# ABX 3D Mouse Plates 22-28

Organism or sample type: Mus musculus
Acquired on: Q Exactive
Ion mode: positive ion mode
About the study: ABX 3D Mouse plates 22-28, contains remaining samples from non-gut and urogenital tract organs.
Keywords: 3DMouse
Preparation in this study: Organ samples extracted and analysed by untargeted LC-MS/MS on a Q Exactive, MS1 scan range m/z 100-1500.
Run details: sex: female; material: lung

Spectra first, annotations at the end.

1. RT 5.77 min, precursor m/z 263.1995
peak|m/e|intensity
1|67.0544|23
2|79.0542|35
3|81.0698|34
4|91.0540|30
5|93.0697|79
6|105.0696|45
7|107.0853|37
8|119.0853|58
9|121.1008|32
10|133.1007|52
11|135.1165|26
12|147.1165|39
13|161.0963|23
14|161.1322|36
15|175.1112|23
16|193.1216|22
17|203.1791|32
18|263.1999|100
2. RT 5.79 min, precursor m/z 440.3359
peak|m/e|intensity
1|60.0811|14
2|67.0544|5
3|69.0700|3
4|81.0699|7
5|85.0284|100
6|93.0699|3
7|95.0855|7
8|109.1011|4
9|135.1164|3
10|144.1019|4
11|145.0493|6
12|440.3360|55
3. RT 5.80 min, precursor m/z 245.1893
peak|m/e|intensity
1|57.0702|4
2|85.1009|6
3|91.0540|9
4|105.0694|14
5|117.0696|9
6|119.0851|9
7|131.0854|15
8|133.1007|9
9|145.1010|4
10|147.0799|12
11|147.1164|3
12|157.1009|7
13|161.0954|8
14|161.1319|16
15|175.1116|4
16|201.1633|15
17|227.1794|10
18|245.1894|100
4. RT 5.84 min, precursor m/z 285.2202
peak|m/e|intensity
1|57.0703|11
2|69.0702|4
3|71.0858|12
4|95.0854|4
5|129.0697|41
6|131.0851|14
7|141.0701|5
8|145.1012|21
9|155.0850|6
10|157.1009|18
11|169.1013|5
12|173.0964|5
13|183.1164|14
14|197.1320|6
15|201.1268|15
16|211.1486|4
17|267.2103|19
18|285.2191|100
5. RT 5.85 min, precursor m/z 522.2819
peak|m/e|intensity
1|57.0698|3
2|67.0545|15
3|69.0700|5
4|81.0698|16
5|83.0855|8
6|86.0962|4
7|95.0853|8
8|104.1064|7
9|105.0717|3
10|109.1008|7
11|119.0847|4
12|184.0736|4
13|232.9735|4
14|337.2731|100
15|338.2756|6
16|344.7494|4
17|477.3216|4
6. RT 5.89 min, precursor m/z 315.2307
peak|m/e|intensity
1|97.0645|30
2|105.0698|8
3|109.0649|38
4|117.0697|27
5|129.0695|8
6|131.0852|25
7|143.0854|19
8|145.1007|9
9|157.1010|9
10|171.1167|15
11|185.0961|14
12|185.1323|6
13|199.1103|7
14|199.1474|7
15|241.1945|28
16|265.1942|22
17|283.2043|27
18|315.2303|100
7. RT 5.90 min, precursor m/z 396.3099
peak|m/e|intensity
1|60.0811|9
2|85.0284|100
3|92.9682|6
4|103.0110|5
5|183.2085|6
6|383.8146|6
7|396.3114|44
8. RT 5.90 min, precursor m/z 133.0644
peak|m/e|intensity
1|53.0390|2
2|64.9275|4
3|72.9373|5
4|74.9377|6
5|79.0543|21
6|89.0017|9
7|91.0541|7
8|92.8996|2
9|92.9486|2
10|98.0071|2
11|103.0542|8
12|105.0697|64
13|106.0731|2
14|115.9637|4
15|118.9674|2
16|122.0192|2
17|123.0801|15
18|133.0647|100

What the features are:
1 (263.1995): The ion is C17H27O2+.
Fragment ions: 263.1999 C17H27O2+ precursor | 203.1791 C15H23+ (loss of C2H4O2) | 193.1216 C12H17O2+ (loss of C5H10) | 175.1112 C12H15O+ (loss of C5H12O) | 161.1322 C12H17+ | 161.0963 C11H13O+ | 147.1165 C11H15+ | 135.1165 C10H15+ | 133.1007 C10H13+ | 121.1008 C9H13+ | 119.0853 C9H11+ | 107.0853 C8H11+ | 105.0696 C8H9+ | 93.0697 C7H9+ | 91.0540 C7H7+ | 81.0698 C6H9+ | 79.0542 C6H7+ | 67.0544 C5H7+
2 (440.3359): CAR 18:2;O, C25H45NO5, [M+H]+; acylcarnitine by its class-specific fragments.
Fragment ions: 440.3360 C25H46NO5+ precursor | 145.0493 C6H9O4+ | 95.0855 C7H11+ | 85.0284 C4H5O2+ | 81.0699 C6H9+ | 67.0544 C5H7+ | 60.0811 C3H10N+
3 (245.1893): The ion is C17H25O+.
Fragment ions: 245.1894 C17H25O+ precursor | 227.1794 C17H23+ (loss of H2O) | 201.1633 C15H21+ (loss of C2H4O) | 175.1116 C12H15O+ (loss of C5H10) | 161.1319 C12H17+ (loss of C5H8O) | 161.0954 C11H13O+ (loss of C6H12) | 157.1009 C12H13+ (loss of C5H12O) | 147.1164 C11H15+ (loss of C6H10O) | 147.0799 C10H11O+ (loss of C7H14) | 145.1010 C11H13+ | 133.1007 C10H13+ | 131.0854 C10H11+ | 119.0851 C9H11+ | 117.0696 C9H9+ | 105.0694 C8H9+ | 91.0540 C7H7+ | 85.1009 C6H13+ | 57.0702 C4H9+
4 (285.2202): The ion is C20H29O+.
Fragment ions: 285.2191 C20H29O+ precursor | 267.2103 C20H27+ (loss of H2O) | 211.1486 C16H19+ (loss of C4H10O) | 201.1268 C14H17O+ (loss of C6H12) | 197.1320 C15H17+ (loss of C5H12O) | 183.1164 C14H15+ | 173.0964 C12H13O+ | 169.1013 C13H13+ | 157.1009 C12H13+ | 155.0850 C12H11+ | 145.1012 C11H13+ | 141.0701 C11H9+ | 131.0851 C10H11+ | 129.0697 C10H9+ | 95.0854 C7H11+ | 71.0858 C5H11+ | 69.0702 C5H9+ | 57.0703 C4H9+
5 (522.2819): The ion is C24H45NO9P+. Likely class: Glycerophospholipids.
Fragment ions: 337.2731 C21H37O3+ | 184.0736 C5H15NO4P+ | 119.0847 C9H11+ | 109.1008 C8H13+ | 104.1064 C5H14NO+ | 95.0853 C7H11+ | 86.0962 C5H12N+ | 83.0855 C6H11+ | 81.0698 C6H9+ | 69.0700 C5H9+ | 67.0545 C5H7+
6 (315.2307): The ion is C21H31O2+.
Fragment ions: 315.2303 C21H31O2+ precursor | 283.2043 C20H27O+ (loss of CH4O) | 265.1942 C20H25+ (loss of CH6O2) | 241.1945 C18H25+ (loss of C3H6O2) | 199.1474 C15H19+ | 185.1323 C14H17+ | 185.0961 C13H13O+ | 171.1167 C13H15+ | 157.1010 C12H13+ | 145.1007 C11H13+ | 143.0854 C11H11+ | 131.0852 C10H11+ | 129.0695 C10H9+ | 117.0697 C9H9+ | 109.0649 C7H9O+ | 105.0698 C8H9+ | 97.0645 C6H9O+
7 (396.3099): The ion is C23H42NO4+. Likely class: Fatty Acyls.
Fragment ions: 396.3114 C23H42NO4+ precursor | 85.0284 C4H5O2+ | 60.0811 C3H10N+
8 (133.0644): The ion is C9H9O+. Likely class: Benzene and substituted derivatives.
Fragment ions: 133.0647 C9H9O+ precursor | 105.0697 C8H9+ (loss of CO) | 103.0542 C8H7+ (loss of CH2O) | 91.0541 C7H7+ (loss of C2H2O) | 79.0543 C6H7+ (loss of C3H2O)
